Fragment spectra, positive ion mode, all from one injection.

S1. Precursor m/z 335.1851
strong (>30%): 271.1691 [C18H23O2+ loss of CH2O2 + H2O] 289.1795 [C18H25O3+ loss of CH2O2] 299.1643 [C19H23O3+ loss of 2 H2O] 317.1386 317.1750 [C19H25O4+ loss of H2O] 335.1846 [C19H27O5+ precursor]
medium (5-30%): 107.0855 [C8H11+] 119.0856 [C9H11+] 121.1016 [C9H13+] 133.1009 [C10H13+] 147.0806 [C10H11O+] 157.1013 [C12H13+] 159.1167 [C12H15+] 161.0960 [C11H13O+] 171.1163 [C13H15+] 177.0914 [C11H13O2+] 185.1327 [C14H17+] 187.1113 [C13H15O+] 187.1487 [C14H19+] 197.1323 [C15H17+] 201.1280 [C14H17O+] 203.1068 [C13H15O2+] 211.1482 [C16H19+] 215.1078 215.1434 [C15H19O+] 225.1638 [C17H21+] 229.1228 [C15H17O2+] 243.1391 247.1324 [C15H19O3+ loss of C4H8O2] 257.1530 [C17H21O2+ loss of C2H6O3] 261.1488 [C16H21O3+ loss of C3H6O2] 275.1272 [C16H19O4+ loss of C3H8O] 275.1640 [C17H23O3+ loss of C2H4O2] 289.1430 [C17H21O4+ loss of C2H6O] 291.1578 303.1210
-> Composition C19H27O5+; not identified further. Estimated probability 1.00. Elutes at 7.8 min.

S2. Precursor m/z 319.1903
strong (>30%): 137.0962 [C9H13O+] 173.1325 [C13H17+] 175.1118 [C12H15O+] 217.1588 [C15H21O+] 245.1538 [C16H21O2+ loss of C3H6O2] 301.1800 [C19H25O3+ loss of H2O] 319.1904 [C19H27O4+ precursor]
medium (5-30%): 105.0698 [C8H9+] 107.0856 [C8H11+] 109.1010 [C8H13+] 119.0857 [C9H11+] 133.1012 [C10H13+] 145.1010 [C11H13+] 157.1012 [C12H13+] 159.1168 [C12H15+] 161.0959 [C11H13O+] 171.0801 [C12H11O+] 171.1168 [C13H15+] 175.1480 [C13H19+] 185.1324 [C14H17+] 187.1114 [C13H15O+] 197.1325 [C15H17+] 199.1121 [C14H15O+] 199.1480 [C15H19+] 201.1260 213.1272 [C15H17O+] 213.1636 [C16H21+] 227.1417 241.1586 [C17H21O+ loss of C2H6O3] 245.1167 [C15H17O3+ loss of C4H10O] 255.1743 [C18H23O+ loss of CH2O2 + H2O] 259.1327 [C16H19O3+ loss of C3H8O] 273.1520 273.1837 283.1698 [C19H23O2+ loss of 2 H2O] 301.1431
-> Composition C19H27O4+; not identified further. Estimated probability 1.00. Elutes at 7.9 min.

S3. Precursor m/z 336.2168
strong (>30%): 137.0961 [C9H13O+] 157.1012 [C12H13+] 173.1325 [C13H17+] 201.1273 [C14H17O+] 217.1588 [C15H21O+] 245.1539 [C16H21O2+ loss of C3H9NO2] 301.1796 [C19H25O3+ loss of H2O + NH3] 319.1902 [C19H27O4+ loss of NH3]
medium (5-30%): 109.1012 [C8H13+] 119.0858 [C9H11+] 131.0855 [C10H11+] 133.1012 [C10H13+] 145.1011 [C11H13+] 159.1169 [C12H15+] 161.0962 [C11H13O+] 165.0911 [C10H13O2+] 171.0806 [C12H11O+] 171.1166 [C13H15+] 175.1118 [C12H15O+] 175.1484 [C13H19+] 185.1326 [C14H17+] 187.1120 [C13H15O+] 199.1122 199.1480 [C15H19+] 213.1636 [C16H21+] 215.1433 [C15H19O+] 217.1230 [C14H17O2+] 227.1073 227.1420 241.1588 [C17H21O+ loss of C2H9NO3] 245.1173 255.1745 [C18H23O+ loss of CH7NO3] 259.1698 [C17H23O2+ loss of C2H7NO2] 261.1479 [C16H21O3+ loss of C3H9NO] 283.1689 [C19H23O2+ loss of 2 H2O + NH3]
weak (<5%): 109.0653 [C7H9O+]
-> Likely formula C19H26O4 ([M+NH4]+, ion C19H30NO4+). Estimated probability 0.99. Elutes at 7.9 min.

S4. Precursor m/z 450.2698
strong (>30%): 125.0961 [C8H13O+] 189.1121 [C9H17O4+] 227.1279 [C12H19O4+] 245.1385 [C12H21O5+] 415.2328 [C21H35O8+ loss of H2O + NH3]
medium (5-30%): 83.0855 [C6H11+] 97.1012 [C7H13+] 107.0855 [C8H11+] 153.0909 [C9H13O2+] 171.1015 [C9H15O3+] 397.2226 [C21H33O7+ loss of 2 H2O + NH3]
weak (<5%): 79.0544 81.0700 85.0648 93.0698 119.0859 135.0807 [C9H11O+] 143.1066 351.1949 369.2065 387.1784 432.2041 433.2245
-> Best ion formula, uncertain: C21H40NO9+. Elutes at 8.0 min.

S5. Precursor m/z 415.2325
strong (>30%): 97.1012 [C7H13+] 125.0961 [C8H13O+] 189.1122 [C9H17O4+] 227.1275 [C12H19O4+]
medium (5-30%): 81.0701 [C6H9+] 83.0856 [C6H11+] 93.0699 [C7H9+] 95.0861 [C7H11+] 107.0854 [C8H11+] 109.1012 [C8H13+] 135.0804 [C9H11O+] 143.1068 [C8H15O2+] 153.0908 [C9H13O2+] 159.1166 [C12H15+] 171.1017 [C9H15O3+] 239.1061 309.1861 371.1797 374.1635 374.2065 397.1609 397.2322
weak (<5%): 79.0543 [C6H7+] 83.0495 [C5H7O+] 109.0647 111.0809 [C7H11O+] 123.0811 [C8H11O+] 147.1171 [C11H15+] 171.0802 [C12H11O+] 185.1328 [C14H17+] 203.1071 207.1180 225.1259 235.1490 [C18H19+] 344.1934 351.1603
-> Composition C21H35O8+; not identified further. Estimated probability 0.94. Elutes at 8.0 min.

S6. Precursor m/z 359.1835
strong (>30%): 359.1835 [C21H27O5+ precursor]
medium (5-30%): 185.0960 [C13H13O+] 199.1115 [C14H15O+] 217.1233 [C14H17O2+] 227.1072 [C15H15O2+] 245.1171 [C15H17O3+] 259.1324 [C16H19O3+] 277.1431 [C16H21O4+ loss of C5H6O] 291.1591 [C17H23O4+ loss of C4H4O] 341.1740 [C21H25O4+ loss of H2O]
weak (<5%): 133.1015 [C10H13+] 143.0851 [C11H11+] 157.1013 [C12H13+] 159.1166 [C12H15+] 171.0800 [C12H11O+] 171.1165 [C13H15+] 173.0961 [C12H13O+] 181.1009 [C14H13+] 183.1167 [C14H15+] 203.1079 209.0962 [C15H13O+] 209.1329 [C16H17+] 213.1281 [C15H17O+] 215.1067 [C14H15O2+] 225.1270 [C16H17O+] 231.1376 [C15H19O2+] 253.1213 281.1532 [C19H21O2+ loss of C2H6O3] 295.1693 [C20H23O2+ loss of CH2O2 + H2O] 297.1835 313.1456 313.1805 [C20H25O3+ loss of CH2O2] 313.2149 323.1644 [C21H23O3+ loss of 2 H2O] 327.1228 341.1371
-> Composition C21H27O5+; not identified further. Estimated probability 0.95. Elutes at 8.0 min.

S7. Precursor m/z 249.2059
strong (>30%): 115.1118 [C7H15O+] 117.0910 [C6H13O2+] 119.0856 [C9H11+] 173.1536 [C10H21O2+ loss of C3H8O2] 203.1433
medium (5-30%): 81.0701 [C6H9+] 84.9598 95.0855 [C7H11+] 97.1012 [C7H13+] 101.0962 [C6H13O+] 105.0699 [C8H9+] 107.0856 [C8H11+] 121.1011 [C9H13+] 123.0804 [C8H11O+] 125.9860 131.0859 133.1013 [C10H13+] 137.0959 143.0854 143.9970 145.1013 147.0806 147.1166 [C11H15+] 157.1012 159.1165 161.0963 161.1330 [C12H17+ loss of CH12O4] 175.0761 175.1114 175.1475 185.1324 189.0911 189.1279 203.1062 231.1009 231.1387
-> Likely formula C13H28O4 ([M+H]+, ion C13H29O4+). Likely class: Organooxygen compounds. Estimated probability 0.97. Elutes at 8.1 min.

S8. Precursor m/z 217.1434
strong (>30%): 121.1011 [C9H13+ loss of C2H8O4] 139.1117 [C9H15O+ loss of C2H6O3] 217.1429 [C11H21O4+ precursor]
medium (5-30%): 79.0544 [C6H7+] 81.0700 [C6H9+] 83.0492 [C5H7O+] 93.0699 [C7H9+] 95.0855 [C7H11+] 97.0648 [C6H9O+] 97.1012 [C7H13+] 107.0855 [C8H11+] 111.1168 [C8H15+] 131.0854 [C10H11+ loss of CH10O4] 149.0961 [C10H13O+ loss of CH8O3] 171.1381 [C10H19O2+ loss of CH2O2]
weak (<5%): 83.0854 [C6H11+] 91.0542 [C7H7+] 101.0600 105.0698 [C8H9+] 115.0750 [C6H11O2+] 119.0853 [C9H11+ loss of C2H10O4] 123.0239 157.0406 157.1011 167.1068 [C10H15O2+ loss of CH6O2] 171.1167 173.1321 175.1114 185.1171 [C10H17O3+ loss of CH4O] 189.0905 189.1270 199.1113 203.1274 [C10H19O4+ loss of CH2]
-> C11H20O4, seen as [M+H]+. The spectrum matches 10-Methoxy-10-oxodecanoic acid, C(CCCCC(=O)OC)CCCC(=O)O (MSI level 2). Belongs to Organic acids and derivatives / Hydroxy acids and derivatives. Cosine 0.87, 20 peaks. Elutes at 8.1 min.

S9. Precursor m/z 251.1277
strong (>30%): 149.0597 [C9H9O2+] 205.1222 [C13H17O2+ loss of CH2O2] 233.1172 [C14H17O3+ loss of H2O]
medium (5-30%): 121.0284 [C7H5O2+] 191.1063 [C12H15O2+ loss of C2H4O2] 251.1255 [C14H19O4+ precursor]
weak (<5%): 93.0698 95.0493 95.0855 101.0596 105.0334 107.0854 109.0648 109.1014 119.0854 121.1011 123.0804 135.0806 135.1167 137.0959 145.1008 147.1167 149.0962 159.1164 163.1118 173.0959 175.1112 177.0909 187.1109 187.1475 191.0699 191.1431 205.1577 215.1063 233.1505
-> Likely formula C14H18O4 ([M+H]+, ion C14H19O4+). Likely class: Organooxygen compounds. Estimated probability 0.99. Elutes at 8.1 min.
Possible structures for C14H18O4 [M+H]+ (probability): 5-(4-ethoxyphenyl)-3-methyl-5-oxopentanoic acid, CCOc1ccc(C(=O)CC(C)CC(=O)O)cc1, p=22%; 6-(4-ethoxyphenyl)-6-oxohexanoic acid, CCOc1ccc(C(=O)CCCCC(=O)O)cc1, p=17%; other, p=61%

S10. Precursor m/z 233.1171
strong (>30%): 149.0597 [C9H9O2+ loss of C5H8O] 205.1223 [C13H17O2+ loss of CO]
medium (5-30%): 121.0283 [C7H5O2+] 145.1012 [C11H13+ loss of C3H4O3] 159.1171 [C12H15+ loss of C2H2O3] 173.0960 [C12H13O+ loss of C2H4O2] 173.1323 187.1122 [C13H15O+ loss of CH2O2] 215.1046 233.1169 [C14H17O3+ precursor]
weak (<5%): 91.0541 95.0855 105.0700 117.0699 119.0853 131.0852 133.1013 143.0855 147.0800 147.1171 155.0850 159.0803 163.0751 169.0507 175.1122 177.0914 187.1275 187.1483 191.0686 191.1061 [C12H15O2+ loss of C2H2O] 191.1436 197.0598 197.0958 201.0933 215.0689 215.1418
-> Composition C14H17O3+; not identified further. Likely class: Organooxygen compounds. Estimated probability 1.00. Elutes at 8.1 min.

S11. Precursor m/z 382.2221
strong (>30%): 347.1852 [C20H27O5+ loss of H2O + NH3] 365.1963 [C20H29O6+ loss of NH3]
medium (5-30%): 125.0599 [C7H9O2+] 139.0754 [C8H11O2+] 147.1172 [C11H15+] 159.1166 [C12H15+] 195.1379 [C12H19O2+] 217.1229 [C14H17O2+] 255.1746 [C18H23O+] 273.1848 [C18H25O2+] 283.1696 [C19H23O2+ loss of CH9NO4] 285.1849 [C19H25O2+ loss of CH7NO4] 291.1952 [C18H27O3+ loss of C2H5NO3] 301.1804 [C19H25O3+ loss of CH7NO3] 319.1891 329.1750 [C20H25O4+ loss of 2 H2O + NH3] 341.1370 347.1437
weak (<5%): 81.0700 93.0698 95.0856 115.0755 119.0859 127.0756 133.1008 [C10H13+] 135.1167 161.1328 [C12H17+] 171.1159 [C13H15+] 185.1318 189.0910 193.1218 245.1192 257.1905 [C18H25O+] 259.1680 263.1277 311.1635
-> Likely formula C20H28O6 ([M+NH4]+, ion C20H32NO6+). Estimated probability 0.97. Elutes at 8.1 min.

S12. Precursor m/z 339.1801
strong (>30%): 119.0857 [C9H11+] 135.0805 [C9H11O+] 135.1167 [C10H15+] 163.0753 [C10H11O2+] 181.0862 [C10H13O3+] 321.1694 [C18H25O5+ loss of H2O]
medium (5-30%): 97.0648 [C6H9O+] 105.0697 [C8H9+] 107.0856 [C8H11+] 109.0647 [C7H9O+] 121.0646 [C8H9O+] 121.1011 [C9H13+] 123.0802 [C8H11O+] 133.1012 [C10H13+] 137.0958 [C9H13O+] 145.0648 [C10H9O+] 147.1173 [C11H15+] 151.0751 [C9H11O2+] 153.0906 [C9H13O2+] 159.1164 [C12H15+] 163.1119 [C11H15O+] 173.1328 [C13H17+] 177.0915 [C11H13O2+] 179.1072 [C11H15O2+] 197.0813 [C10H13O4+] 197.1168 [C11H17O3+] 201.0909 205.1228 [C13H17O2+] 219.1389 [C14H19O2+] 247.0961 261.1500 264.9854 275.1633 [C17H23O3+ loss of CH2O2 + H2O] 293.1740 [C17H25O4+ loss of CH2O2] 303.1587 [C18H23O4+ loss of 2 H2O] 339.1808 [C18H27O6+ precursor]
-> Likely formula C18H26O6 ([M+H]+, ion C18H27O6+). Estimated probability 0.84. Elutes at 8.2 min.

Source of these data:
Source given for the study: environmental samples
MS platform: Q Exactive
Study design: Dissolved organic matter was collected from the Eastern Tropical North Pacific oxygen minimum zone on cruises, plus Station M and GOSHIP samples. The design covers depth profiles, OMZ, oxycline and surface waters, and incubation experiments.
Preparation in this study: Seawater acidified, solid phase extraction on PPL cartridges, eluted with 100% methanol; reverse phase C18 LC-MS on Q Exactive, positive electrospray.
Extract: solid phase extraction (PPL), methanol
Setting: oxycline
Material: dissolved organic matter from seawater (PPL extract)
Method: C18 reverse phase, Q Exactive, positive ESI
Project: Lab ETNP 2017 and 2018
Repository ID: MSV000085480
